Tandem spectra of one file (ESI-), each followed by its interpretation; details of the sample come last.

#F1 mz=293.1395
dominant [> 50 %]: 293.1395 [C16H21O5- precursor]
major [15–50 %]: 123.0452 [C7H7O2-] 249.1496 [C15H21O3-]
minor [4–15 %]: 202.0788
trace [≤ 4 %]: 81.0347 [C5H5O-] 93.0345 [C6H5O-] 109.0296 [C6H5O2-] 203.0822
Annotation?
Composition C16H21O5-; not identified further.

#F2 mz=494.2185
dominant [> 50 %]: 175.0766 [C11H11O2-] 204.0668 [C11H10NO3-] 381.1583 [C22H23NO5-•]
major [15–50 %]: 176.0354 [C9H6NO3-] 188.0355 [C10H6NO3-] 202.0788 205.0724 352.1189 [C20H18NO5-] 425.1485 [C23H23NO7-•]
What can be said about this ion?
Ion C28H32NO7-, likely [M-H]- of C28H33NO7; structure open.

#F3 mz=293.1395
dominant [> 50 %]: 293.1398 [C16H21O5- precursor]
major [15–50 %]: 123.0453 [C7H7O2-] 249.1497 [C15H21O3-]
minor [4–15 %]: 202.0788
trace [≤ 4 %]: 81.0348 [C5H5O-] 93.0346 [C6H5O-] 109.0296 [C6H5O2-] 275.1288 [C16H19O4-]
Best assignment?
Composition C16H21O5-; not identified further.

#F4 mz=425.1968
dominant [> 50 %]: 425.1974 [C25H29O6- precursor]
minor [4–15 %]: 195.0663 [C10H11O4-] 381.2078 [C24H29O4-] 397.2023 [C24H29O5-] 407.1866 [C25H27O5-]
trace [≤ 4 %]: 151.0766 [C9H11O2-] 202.0788 259.1342 [C16H19O3-] 337.2202 355.1910 [C22H27O4-] 363.1968 [C24H27O3-]
Identity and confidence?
Composition C25H29O6-; not identified further.

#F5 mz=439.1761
dominant [> 50 %]: 439.1758 [C25H27O7- precursor]
major [15–50 %]: 203.0711 [C12H11O3-]
minor [4–15 %]: 177.0921 [C11H13O2-] 193.0140 [C9H5O5-] 202.0788 221.0818 [C12H13O4-] 353.1024 [C20H17O6-] 421.1655 [C25H25O6-]
trace [≤ 4 %]: 96.9600 261.0769 [C14H13O5-] 295.0973 [C18H15O4-] 324.1006 [C19H16O5-•] 325.1079 [C19H17O5-] 391.1545 [C24H23O5-] 400.9733 402.9698
Which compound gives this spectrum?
Ion C25H27O7-, likely [M-H]- of C25H28O7; structure open.

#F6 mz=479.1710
dominant [> 50 %]: 341.1387 [C20H21O5-]
major [15–50 %]: 435.1805 [C26H27O6-]
minor [4–15 %]: 110.0008 111.0086 [C5H3O3-] 176.0349 202.0788 227.0347 [C13H7O4-] 241.1594 [C17H21O-] 257.1540 [C17H21O2-] 270.1255 285.1491 [C18H21O3-] 298.1207 313.1445 [C19H21O4-] 342.1417 355.1178 [C20H19O6-] 407.1853 [C25H27O5-] 479.1704 [C27H27O8- precursor]
What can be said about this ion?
Best ion formula, uncertain: C27H27O8-.

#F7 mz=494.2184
dominant [> 50 %]: 175.0764 [C11H11O2-] 381.1580 [C22H23NO5-•]
major [15–50 %]: 176.0352 [C9H6NO3-] 188.0352 [C10H6NO3-] 204.0665 [C11H10NO3-] 352.1186 [C20H18NO5-] 425.1472 [C23H23NO7-•]
Best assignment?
Ion C28H32NO7-, likely [M-H]- of C28H33NO7; structure open.

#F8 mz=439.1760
dominant [> 50 %]: 439.1759 [C25H27O7- precursor]
major [15–50 %]: 203.0712 [C12H11O3-]
minor [4–15 %]: 177.0920 [C11H13O2-] 193.0142 [C9H5O5-] 202.0788 221.0818 [C12H13O4-] 353.1026 [C20H17O6-] 421.1655 [C25H25O6-]
trace [≤ 4 %]: 261.0771 [C14H13O5-] 325.1082 [C19H17O5-]
Best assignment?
Ion C25H27O7-, likely [M-H]- of C25H28O7; structure open.
